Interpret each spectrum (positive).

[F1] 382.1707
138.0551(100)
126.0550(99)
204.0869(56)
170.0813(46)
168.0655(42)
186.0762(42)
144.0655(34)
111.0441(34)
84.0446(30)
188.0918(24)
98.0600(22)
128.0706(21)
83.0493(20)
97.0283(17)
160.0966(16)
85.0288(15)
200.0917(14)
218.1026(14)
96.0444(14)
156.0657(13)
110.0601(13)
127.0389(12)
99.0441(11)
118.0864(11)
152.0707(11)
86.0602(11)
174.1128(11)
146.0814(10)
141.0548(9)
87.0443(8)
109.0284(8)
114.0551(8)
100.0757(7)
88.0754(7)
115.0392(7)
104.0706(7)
Likely formula C15H27NO10 ([M+H]+, ion C15H28NO10+). Estimated probability 0.95. Eluted at 0.9 min.
Peak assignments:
218.1026: C9H16NO5+
204.0869: C8H14NO5+
200.0917: C9H14NO4+
188.0918: C8H14NO4+
186.0762: C8H12NO4+
174.1128: C8H16NO3+
170.0813: C8H12NO3+
168.0655: C8H10NO3+
160.0966: C7H14NO3+
156.0657: C7H10NO3+
152.0707: C8H10NO2+
146.0814: C6H12NO3+
144.0655: C6H10NO3+
141.0548: C7H9O3+
138.0551: C7H8NO2+
128.0706: C6H10NO2+
127.0389: C6H7O3+
126.0550: C6H8NO2+
118.0864: C5H12NO2+
115.0392: C5H7O3+
114.0551: C5H8NO2+
111.0441: C6H7O2+
110.0601: C6H8NO+
109.0284: C6H5O2+
104.0706: C4H10NO2+
100.0757: C5H10NO+
99.0441: C5H7O2+
98.0600: C5H8NO+
97.0283: C5H5O2+
96.0444: C5H6NO+
88.0754: C4H10NO+
87.0443: C4H7O2+
86.0602: C4H8NO+
85.0288: C4H5O2+
84.0446: C4H6NO+
83.0493: C5H7O+

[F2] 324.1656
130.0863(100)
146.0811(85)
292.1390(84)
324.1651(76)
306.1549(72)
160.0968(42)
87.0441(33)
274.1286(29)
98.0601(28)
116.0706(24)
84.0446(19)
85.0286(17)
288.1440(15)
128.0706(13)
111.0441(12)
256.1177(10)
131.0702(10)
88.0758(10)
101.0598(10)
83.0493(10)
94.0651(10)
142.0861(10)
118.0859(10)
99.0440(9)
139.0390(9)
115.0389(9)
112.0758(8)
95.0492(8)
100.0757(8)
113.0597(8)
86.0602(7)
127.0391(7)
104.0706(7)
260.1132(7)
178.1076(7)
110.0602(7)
Ion formula C13H26NO8+; adduct and structure open. Likely class: Organooxygen compounds. Estimated probability 1.00. Eluted at 1.0 min.
Peak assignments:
324.1651: precursor
306.1549: C13H24NO7+
292.1390: C12H22NO7+
288.1440: C13H22NO6+
274.1286: C12H20NO6+
260.1132: C11H18NO6+
256.1177: C12H18NO5+
178.1076: C7H16NO4+
160.0968: C7H14NO3+
146.0811: C6H12NO3+
142.0861: C7H12NO2+
139.0390: C7H7O3+
131.0702: C6H11O3+
130.0863: C6H12NO2+
128.0706: C6H10NO2+
127.0391: C6H7O3+
118.0859: C5H12NO2+
116.0706: C5H10NO2+
115.0389: C5H7O3+
113.0597: C6H9O2+
112.0758: C6H10NO+
111.0441: C6H7O2+
110.0602: C6H8NO+
104.0706: C4H10NO2+
101.0598: C5H9O2+
100.0757: C5H10NO+
99.0440: C5H7O2+
98.0601: C5H8NO+
95.0492: C6H7O+
94.0651: C6H8N+
88.0758: C4H10NO+
87.0441: C4H7O2+
86.0602: C4H8NO+
85.0286: C4H5O2+
84.0446: C4H6NO+
83.0493: C5H7O+

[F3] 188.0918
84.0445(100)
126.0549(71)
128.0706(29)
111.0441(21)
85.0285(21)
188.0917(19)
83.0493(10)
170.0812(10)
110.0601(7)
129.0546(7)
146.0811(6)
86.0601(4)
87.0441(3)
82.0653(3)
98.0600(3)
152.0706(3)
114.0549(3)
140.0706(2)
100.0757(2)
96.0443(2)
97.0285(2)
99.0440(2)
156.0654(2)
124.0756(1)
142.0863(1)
Ion formula C8H14NO4+; adduct and structure open. Likely class: Organooxygen compounds. Possibly formed in the source. Estimated probability 1.00. Eluted at 1.0 min.
Peak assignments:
188.0917: precursor
170.0812: C8H12NO3+
146.0811: C6H12NO3+
129.0546: C6H9O3+
128.0706: C6H10NO2+
126.0549: C6H8NO2+
111.0441: C6H7O2+
110.0601: C6H8NO+
85.0285: C4H5O2+
84.0445: C4H6NO+
83.0493: C5H7O+

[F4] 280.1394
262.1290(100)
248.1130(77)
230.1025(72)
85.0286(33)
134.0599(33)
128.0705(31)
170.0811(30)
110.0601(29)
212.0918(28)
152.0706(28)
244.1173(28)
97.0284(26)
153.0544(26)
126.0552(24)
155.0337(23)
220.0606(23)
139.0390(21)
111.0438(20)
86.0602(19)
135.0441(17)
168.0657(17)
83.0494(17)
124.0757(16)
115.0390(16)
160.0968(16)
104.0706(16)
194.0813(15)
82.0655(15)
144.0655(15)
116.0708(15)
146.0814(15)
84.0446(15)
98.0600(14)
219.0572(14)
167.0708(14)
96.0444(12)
Likely formula C11H21NO7 ([M+H]+, ion C11H22NO7+). Estimated probability 0.94. Eluted at 1.0 min.
Peak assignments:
262.1290: C11H20NO6+
248.1130: C10H18NO6+
244.1173: C11H18NO5+
230.1025: C10H16NO5+
212.0918: C10H14NO4+
194.0813: C10H12NO3+
170.0811: C8H12NO3+
168.0657: C8H10NO3+
167.0708: C9H11O3+
160.0968: C7H14NO3+
153.0544: C8H9O3+
152.0706: C8H10NO2+
146.0814: C6H12NO3+
144.0655: C6H10NO3+
139.0390: C7H7O3+
135.0441: C8H7O2+
134.0599: C8H8NO+
128.0705: C6H10NO2+
126.0552: C6H8NO2+
124.0757: C7H10NO+
116.0708: C5H10NO2+
115.0390: C5H7O3+
111.0438: C6H7O2+
110.0601: C6H8NO+
104.0706: C4H10NO2+
98.0600: C5H8NO+
97.0284: C5H5O2+
96.0444: C5H6NO+
86.0602: C4H8NO+
85.0286: C4H5O2+
84.0446: C4H6NO+
83.0494: C5H7O+
82.0655: C5H8N+

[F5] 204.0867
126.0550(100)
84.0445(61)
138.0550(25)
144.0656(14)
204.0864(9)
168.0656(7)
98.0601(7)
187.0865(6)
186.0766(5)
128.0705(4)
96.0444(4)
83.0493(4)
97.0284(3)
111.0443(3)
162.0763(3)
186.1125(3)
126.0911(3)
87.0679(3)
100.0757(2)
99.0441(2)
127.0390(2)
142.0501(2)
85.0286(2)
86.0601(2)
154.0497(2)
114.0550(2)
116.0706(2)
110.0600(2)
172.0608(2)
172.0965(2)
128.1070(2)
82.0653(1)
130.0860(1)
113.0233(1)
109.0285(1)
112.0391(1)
Ion formula C8H14NO5+; adduct and structure open. Estimated probability 1.00. Eluted at 1.0 min.
Peak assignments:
204.0864: precursor
186.0766: C8H12NO4+
168.0656: C8H10NO3+
144.0656: C6H10NO3+
138.0550: C7H8NO2+
128.0705: C6H10NO2+
126.0550: C6H8NO2+
98.0601: C5H8NO+
84.0445: C4H6NO+

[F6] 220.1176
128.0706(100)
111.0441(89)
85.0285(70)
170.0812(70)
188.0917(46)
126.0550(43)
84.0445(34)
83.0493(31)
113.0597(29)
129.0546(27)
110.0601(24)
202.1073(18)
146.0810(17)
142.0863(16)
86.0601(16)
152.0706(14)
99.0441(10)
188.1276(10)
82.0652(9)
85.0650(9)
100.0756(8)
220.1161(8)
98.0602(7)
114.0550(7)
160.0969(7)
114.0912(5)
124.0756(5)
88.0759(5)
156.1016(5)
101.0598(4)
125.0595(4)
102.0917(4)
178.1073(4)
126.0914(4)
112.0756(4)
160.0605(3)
Likely formula C9H17NO5 ([M+H]+, ion C9H18NO5+). Estimated probability 0.98. Eluted at 1.0 min.
Peak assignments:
220.1161: precursor
202.1073: C9H16NO4+
188.0917: C8H14NO4+
170.0812: C8H12NO3+
160.0969: C7H14NO3+
156.1016: C8H14NO2+
152.0706: C8H10NO2+
146.0810: C6H12NO3+
142.0863: C7H12NO2+
129.0546: C6H9O3+
128.0706: C6H10NO2+
126.0550: C6H8NO2+
125.0595: C7H9O2+
124.0756: C7H10NO+
114.0912: C6H12NO+
114.0550: C5H8NO2+
113.0597: C6H9O2+
111.0441: C6H7O2+
110.0601: C6H8NO+
102.0917: C5H12NO+
101.0598: C5H9O2+
100.0756: C5H10NO+
99.0441: C5H7O2+
98.0602: C5H8NO+
88.0759: C4H10NO+
86.0601: C4H8NO+
85.0650: C5H9O+
85.0285: C4H5O2+
84.0445: C4H6NO+
83.0493: C5H7O+
82.0652: C5H8N+

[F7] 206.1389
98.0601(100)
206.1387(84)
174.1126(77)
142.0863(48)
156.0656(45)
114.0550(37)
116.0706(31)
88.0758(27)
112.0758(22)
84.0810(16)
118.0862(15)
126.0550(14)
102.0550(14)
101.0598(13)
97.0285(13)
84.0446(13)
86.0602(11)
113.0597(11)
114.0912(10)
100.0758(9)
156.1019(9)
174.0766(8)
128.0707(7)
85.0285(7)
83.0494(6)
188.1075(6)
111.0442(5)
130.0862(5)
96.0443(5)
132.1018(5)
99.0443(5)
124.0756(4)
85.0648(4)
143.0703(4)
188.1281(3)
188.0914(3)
Ion formula C9H20NO4+; adduct and structure open. Estimated probability 0.94. Eluted at 1.0 min.
Peak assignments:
206.1387: precursor
174.1126: C8H16NO3+
156.1019: C8H14NO2+
142.0863: C7H12NO2+
132.1018: C6H14NO2+
130.0862: C6H12NO2+
128.0707: C6H10NO2+
126.0550: C6H8NO2+
124.0756: C7H10NO+
118.0862: C5H12NO2+
116.0706: C5H10NO2+
114.0912: C6H12NO+
113.0597: C6H9O2+
112.0758: C6H10NO+
111.0442: C6H7O2+
102.0550: C4H8NO2+
101.0598: C5H9O2+
100.0758: C5H10NO+
99.0443: C5H7O2+
98.0601: C5H8NO+
97.0285: C5H5O2+
96.0443: C5H6NO+
88.0758: C4H10NO+
86.0602: C4H8NO+
85.0285: C4H5O2+
84.0810: C5H10N+
84.0446: C4H6NO+
83.0494: C5H7O+

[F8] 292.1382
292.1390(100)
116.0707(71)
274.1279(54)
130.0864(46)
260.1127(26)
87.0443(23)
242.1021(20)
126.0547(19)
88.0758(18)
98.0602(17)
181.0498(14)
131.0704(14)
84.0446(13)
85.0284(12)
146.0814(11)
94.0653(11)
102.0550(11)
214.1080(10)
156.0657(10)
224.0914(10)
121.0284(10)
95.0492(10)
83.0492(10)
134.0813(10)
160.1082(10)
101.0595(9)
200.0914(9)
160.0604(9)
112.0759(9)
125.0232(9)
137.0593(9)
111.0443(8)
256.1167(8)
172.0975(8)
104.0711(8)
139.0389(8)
Ion formula C12H22NO7+; adduct and structure open. Estimated probability 0.99. Eluted at 1.0 min.
Peak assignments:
292.1390: precursor
274.1279: C12H20NO6+
260.1127: C11H18NO6+
256.1167: C12H18NO5+
242.1021: C11H16NO5+
224.0914: C11H14NO4+
214.1080: C10H16NO4+
200.0914: C9H14NO4+
181.0498: C9H9O4+
172.0975: C8H14NO3+
160.0604: C6H10NO4+
156.0657: C7H10NO3+
146.0814: C6H12NO3+
139.0389: C7H7O3+
137.0593: C8H9O2+
134.0813: C5H12NO3+
131.0704: C6H11O3+
130.0864: C6H12NO2+
126.0547: C6H8NO2+
125.0232: C6H5O3+
121.0284: C7H5O2+
116.0707: C5H10NO2+
112.0759: C6H10NO+
111.0443: C6H7O2+
104.0711: C4H10NO2+
102.0550: C4H8NO2+
101.0595: C5H9O2+
98.0602: C5H8NO+
95.0492: C6H7O+
94.0653: C6H8N+
88.0758: C4H10NO+
87.0443: C4H7O2+
85.0284: C4H5O2+
84.0446: C4H6NO+
83.0492: C5H7O+

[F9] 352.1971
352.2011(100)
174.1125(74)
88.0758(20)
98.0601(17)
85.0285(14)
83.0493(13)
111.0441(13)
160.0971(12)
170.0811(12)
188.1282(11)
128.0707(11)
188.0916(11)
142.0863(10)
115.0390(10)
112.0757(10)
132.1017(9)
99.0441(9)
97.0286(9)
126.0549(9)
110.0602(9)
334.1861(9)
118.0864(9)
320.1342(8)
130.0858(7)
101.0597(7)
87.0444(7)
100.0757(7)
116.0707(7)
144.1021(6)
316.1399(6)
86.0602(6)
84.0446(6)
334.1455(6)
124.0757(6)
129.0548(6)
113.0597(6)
No annotation. Eluted at 1.0 min.

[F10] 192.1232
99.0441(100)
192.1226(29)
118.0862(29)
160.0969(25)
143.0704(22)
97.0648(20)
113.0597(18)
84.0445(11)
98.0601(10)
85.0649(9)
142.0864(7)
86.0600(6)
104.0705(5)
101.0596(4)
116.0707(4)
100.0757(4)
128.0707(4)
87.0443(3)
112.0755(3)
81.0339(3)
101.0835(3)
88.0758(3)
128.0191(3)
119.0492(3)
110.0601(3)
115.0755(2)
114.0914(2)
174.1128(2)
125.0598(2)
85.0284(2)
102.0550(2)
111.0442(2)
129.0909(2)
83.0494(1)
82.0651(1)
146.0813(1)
Ion formula C8H18NO4+; adduct and structure open. Estimated probability 1.00. Eluted at 1.0 min.
Peak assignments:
192.1226: precursor
160.0969: C7H14NO3+
143.0704: C7H11O3+
142.0864: C7H12NO2+
118.0862: C5H12NO2+
113.0597: C6H9O2+
104.0705: C4H10NO2+
101.0596: C5H9O2+
99.0441: C5H7O2+
98.0601: C5H8NO+
97.0648: C6H9O+
86.0600: C4H8NO+
85.0649: C5H9O+
84.0445: C4H6NO+

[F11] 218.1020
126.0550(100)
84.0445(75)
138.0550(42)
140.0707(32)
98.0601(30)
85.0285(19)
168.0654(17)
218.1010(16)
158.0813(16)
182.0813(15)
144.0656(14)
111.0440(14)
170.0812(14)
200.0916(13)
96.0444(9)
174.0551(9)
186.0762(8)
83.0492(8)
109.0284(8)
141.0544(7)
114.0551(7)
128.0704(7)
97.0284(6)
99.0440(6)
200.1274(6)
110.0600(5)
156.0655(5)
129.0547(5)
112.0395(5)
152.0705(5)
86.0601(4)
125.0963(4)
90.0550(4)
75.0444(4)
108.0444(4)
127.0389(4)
Ion formula C9H16NO5+; adduct and structure open. Estimated probability 1.00. Eluted at 1.0 min.
Peak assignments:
218.1010: precursor
200.0916: C9H14NO4+
186.0762: C8H12NO4+
182.0813: C9H12NO3+
170.0812: C8H12NO3+
168.0654: C8H10NO3+
158.0813: C7H12NO3+
156.0655: C7H10NO3+
152.0705: C8H10NO2+
144.0656: C6H10NO3+
141.0544: C7H9O3+
140.0707: C7H10NO2+
138.0550: C7H8NO2+
129.0547: C6H9O3+
128.0704: C6H10NO2+
126.0550: C6H8NO2+
125.0963: C8H13O+
114.0551: C5H8NO2+
112.0395: C5H6NO2+
111.0440: C6H7O2+
110.0600: C6H8NO+
109.0284: C6H5O2+
108.0444: C6H6NO+
99.0440: C5H7O2+
98.0601: C5H8NO+
97.0284: C5H5O2+
96.0444: C5H6NO+
90.0550: C3H8NO2+
86.0601: C4H8NO+
85.0285: C4H5O2+
84.0445: C4H6NO+
83.0492: C5H7O+
75.0444: C3H7O2+

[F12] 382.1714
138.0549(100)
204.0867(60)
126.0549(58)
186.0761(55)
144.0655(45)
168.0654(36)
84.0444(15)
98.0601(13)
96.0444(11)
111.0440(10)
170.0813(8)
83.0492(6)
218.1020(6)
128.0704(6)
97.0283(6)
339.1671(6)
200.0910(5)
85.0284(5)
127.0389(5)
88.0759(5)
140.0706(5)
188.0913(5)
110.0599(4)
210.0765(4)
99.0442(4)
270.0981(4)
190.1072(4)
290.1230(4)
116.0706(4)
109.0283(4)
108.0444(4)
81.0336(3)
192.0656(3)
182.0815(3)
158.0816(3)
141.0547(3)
Likely formula C15H27NO10 ([M+H]+, ion C15H28NO10+). Estimated probability 0.99. Eluted at 1.0 min.
Peak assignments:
218.1020: C9H16NO5+
210.0765: C10H12NO4+
204.0867: C8H14NO5+
200.0910: C9H14NO4+
188.0913: C8H14NO4+
186.0761: C8H12NO4+
170.0813: C8H12NO3+
168.0654: C8H10NO3+
144.0655: C6H10NO3+
140.0706: C7H10NO2+
138.0549: C7H8NO2+
128.0704: C6H10NO2+
127.0389: C6H7O3+
126.0549: C6H8NO2+
111.0440: C6H7O2+
110.0599: C6H8NO+
99.0442: C5H7O2+
98.0601: C5H8NO+
97.0283: C5H5O2+
96.0444: C5H6NO+
88.0759: C4H10NO+
85.0284: C4H5O2+
84.0444: C4H6NO+
83.0492: C5H7O+

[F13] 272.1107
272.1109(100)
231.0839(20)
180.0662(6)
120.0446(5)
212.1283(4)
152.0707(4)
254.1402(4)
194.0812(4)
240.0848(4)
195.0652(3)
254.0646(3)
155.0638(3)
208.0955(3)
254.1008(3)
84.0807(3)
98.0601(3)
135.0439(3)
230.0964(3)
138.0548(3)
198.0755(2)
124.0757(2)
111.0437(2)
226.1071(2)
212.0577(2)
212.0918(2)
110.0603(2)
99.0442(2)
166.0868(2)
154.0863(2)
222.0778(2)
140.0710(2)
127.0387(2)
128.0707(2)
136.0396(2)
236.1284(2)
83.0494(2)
Ion formula C10H19NNaO6+; adduct and structure open. This ion alone may not settle the call. Estimated probability 0.94. Eluted at 1.0 min.
Peak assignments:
272.1109: precursor
254.1008: C10H17NNaO5+
240.0848: C9H15NNaO5+
231.0839: C8H16NaO6+
212.0918: C10H14NO4+
198.0755: C9H12NO4+
195.0652: C10H11O4+
194.0812: C10H12NO3+
180.0662: C9H10NO3+
166.0868: C9H12NO2+
154.0863: C8H12NO2+
152.0707: C8H10NO2+
140.0710: C7H10NO2+
138.0548: C7H8NO2+
136.0396: C7H6NO2+
135.0439: C8H7O2+
128.0707: C6H10NO2+
127.0387: C6H7O3+
124.0757: C7H10NO+
120.0446: C7H6NO+
111.0437: C6H7O2+
110.0603: C6H8NO+
99.0442: C5H7O2+
98.0601: C5H8NO+
84.0807: C5H10N+
83.0494: C5H7O+

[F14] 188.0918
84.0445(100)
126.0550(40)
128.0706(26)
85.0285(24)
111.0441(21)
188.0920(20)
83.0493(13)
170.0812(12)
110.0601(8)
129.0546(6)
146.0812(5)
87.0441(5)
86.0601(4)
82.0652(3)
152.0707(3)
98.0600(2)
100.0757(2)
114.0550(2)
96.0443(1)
Ion formula C8H14NO4+; adduct and structure open. Possibly formed in the source. Estimated probability 1.00. Eluted at 1.0 min.
Peak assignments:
188.0920: precursor
170.0812: C8H12NO3+
146.0812: C6H12NO3+
129.0546: C6H9O3+
128.0706: C6H10NO2+
126.0550: C6H8NO2+
111.0441: C6H7O2+
110.0601: C6H8NO+
87.0441: C4H7O2+
85.0285: C4H5O2+
84.0445: C4H6NO+
83.0493: C5H7O+

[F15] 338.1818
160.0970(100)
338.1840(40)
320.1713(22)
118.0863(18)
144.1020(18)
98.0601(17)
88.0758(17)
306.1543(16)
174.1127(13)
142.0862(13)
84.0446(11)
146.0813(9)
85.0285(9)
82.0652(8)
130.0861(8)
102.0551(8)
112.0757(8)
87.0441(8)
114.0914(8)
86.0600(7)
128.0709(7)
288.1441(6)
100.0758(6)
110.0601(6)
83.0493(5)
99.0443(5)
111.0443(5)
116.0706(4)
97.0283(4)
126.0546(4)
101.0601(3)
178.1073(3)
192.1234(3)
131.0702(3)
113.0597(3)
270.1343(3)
Likely formula C14H27NO8 ([M+H]+, ion C14H28NO8+). Likely class: Organooxygen compounds. Estimated probability 0.95. Eluted at 1.0 min.
Peak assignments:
338.1840: precursor
320.1713: C14H26NO7+
306.1543: C13H24NO7+
288.1441: C13H22NO6+
174.1127: C8H16NO3+
160.0970: C7H14NO3+
146.0813: C6H12NO3+
144.1020: C7H14NO2+
142.0862: C7H12NO2+
130.0861: C6H12NO2+
128.0709: C6H10NO2+
118.0863: C5H12NO2+
114.0914: C6H12NO+
112.0757: C6H10NO+
111.0443: C6H7O2+
110.0601: C6H8NO+
102.0551: C4H8NO2+
100.0758: C5H10NO+
99.0443: C5H7O2+
98.0601: C5H8NO+
88.0758: C4H10NO+
87.0441: C4H7O2+
86.0600: C4H8NO+
85.0285: C4H5O2+
84.0446: C4H6NO+
83.0493: C5H7O+
82.0652: C5H8N+

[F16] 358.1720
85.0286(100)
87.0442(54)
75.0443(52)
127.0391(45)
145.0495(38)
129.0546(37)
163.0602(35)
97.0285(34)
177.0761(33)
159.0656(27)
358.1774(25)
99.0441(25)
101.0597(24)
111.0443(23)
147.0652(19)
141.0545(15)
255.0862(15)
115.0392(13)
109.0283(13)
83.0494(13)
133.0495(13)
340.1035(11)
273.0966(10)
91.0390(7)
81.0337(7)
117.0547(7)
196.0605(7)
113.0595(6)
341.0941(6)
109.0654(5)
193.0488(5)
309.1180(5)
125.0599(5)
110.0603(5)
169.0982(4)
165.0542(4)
Likely formula C13H24O10 ([M+NH4]+, ion C13H28NO10+). Estimated probability 0.99. Eluted at 1.1 min.
Peak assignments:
309.1180: C12H21O9+
273.0966: C12H17O7+
255.0862: C12H15O6+
196.0605: C9H10NO4+
193.0488: C10H9O4+
177.0761: C7H13O5+
165.0542: C9H9O3+
163.0602: C6H11O5+
159.0656: C7H11O4+
147.0652: C6H11O4+
145.0495: C6H9O4+
141.0545: C7H9O3+
133.0495: C5H9O4+
129.0546: C6H9O3+
127.0391: C6H7O3+
125.0599: C7H9O2+
117.0547: C5H9O3+
115.0392: C5H7O3+
113.0595: C6H9O2+
111.0443: C6H7O2+
109.0654: C7H9O+
109.0283: C6H5O2+
101.0597: C5H9O2+
99.0441: C5H7O2+
97.0285: C5H5O2+
91.0390: C3H7O3+
87.0442: C4H7O2+
85.0286: C4H5O2+
83.0494: C5H7O+
81.0337: C5H5O+
75.0443: C3H7O2+

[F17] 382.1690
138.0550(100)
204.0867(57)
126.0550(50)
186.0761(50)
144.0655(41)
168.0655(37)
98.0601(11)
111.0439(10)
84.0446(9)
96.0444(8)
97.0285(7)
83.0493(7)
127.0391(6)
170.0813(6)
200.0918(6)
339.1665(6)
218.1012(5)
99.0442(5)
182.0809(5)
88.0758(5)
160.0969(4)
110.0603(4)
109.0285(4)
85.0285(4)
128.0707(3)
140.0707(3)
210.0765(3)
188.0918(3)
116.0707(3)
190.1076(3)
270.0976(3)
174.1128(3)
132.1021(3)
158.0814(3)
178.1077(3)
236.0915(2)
Likely formula C15H27NO10 ([M+H]+, ion C15H28NO10+). Estimated probability 0.99. Eluted at 1.1 min.
Peak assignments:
339.1665: C14H27O9+
218.1012: C9H16NO5+
204.0867: C8H14NO5+
200.0918: C9H14NO4+
186.0761: C8H12NO4+
182.0809: C9H12NO3+
170.0813: C8H12NO3+
168.0655: C8H10NO3+
160.0969: C7H14NO3+
144.0655: C6H10NO3+
138.0550: C7H8NO2+
127.0391: C6H7O3+
126.0550: C6H8NO2+
111.0439: C6H7O2+
110.0603: C6H8NO+
99.0442: C5H7O2+
98.0601: C5H8NO+
97.0285: C5H5O2+
96.0444: C5H6NO+
88.0758: C4H10NO+
84.0446: C4H6NO+
83.0493: C5H7O+

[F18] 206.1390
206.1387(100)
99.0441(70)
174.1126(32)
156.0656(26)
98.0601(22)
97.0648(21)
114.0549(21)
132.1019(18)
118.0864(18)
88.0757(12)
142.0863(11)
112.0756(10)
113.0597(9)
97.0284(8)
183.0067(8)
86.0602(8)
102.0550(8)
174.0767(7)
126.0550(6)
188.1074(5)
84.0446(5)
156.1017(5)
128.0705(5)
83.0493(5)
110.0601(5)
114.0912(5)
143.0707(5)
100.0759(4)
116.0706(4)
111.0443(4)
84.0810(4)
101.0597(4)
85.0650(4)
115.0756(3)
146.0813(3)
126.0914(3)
Ion formula C9H20NO4+; adduct and structure open. Estimated probability 0.94. Eluted at 1.1 min.
Peak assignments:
206.1387: precursor
174.1126: C8H16NO3+
156.1017: C8H14NO2+
146.0813: C6H12NO3+
143.0707: C7H11O3+
142.0863: C7H12NO2+
132.1019: C6H14NO2+
128.0705: C6H10NO2+
126.0914: C7H12NO+
126.0550: C6H8NO2+
118.0864: C5H12NO2+
116.0706: C5H10NO2+
115.0756: C6H11O2+
114.0912: C6H12NO+
113.0597: C6H9O2+
112.0756: C6H10NO+
111.0443: C6H7O2+
110.0601: C6H8NO+
102.0550: C4H8NO2+
101.0597: C5H9O2+
100.0759: C5H10NO+
99.0441: C5H7O2+
98.0601: C5H8NO+
97.0648: C6H9O+
97.0284: C5H5O2+
88.0757: C4H10NO+
86.0602: C4H8NO+
85.0650: C5H9O+
84.0810: C5H10N+
84.0446: C4H6NO+
83.0493: C5H7O+

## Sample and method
Source given for the study: environmental samples
Acquired on: Q Exactive
Material: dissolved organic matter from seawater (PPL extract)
Extract: solid phase extraction (PPL), methanol
Method: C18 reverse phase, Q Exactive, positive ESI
Study: Lab ETNP 2017 and 2018
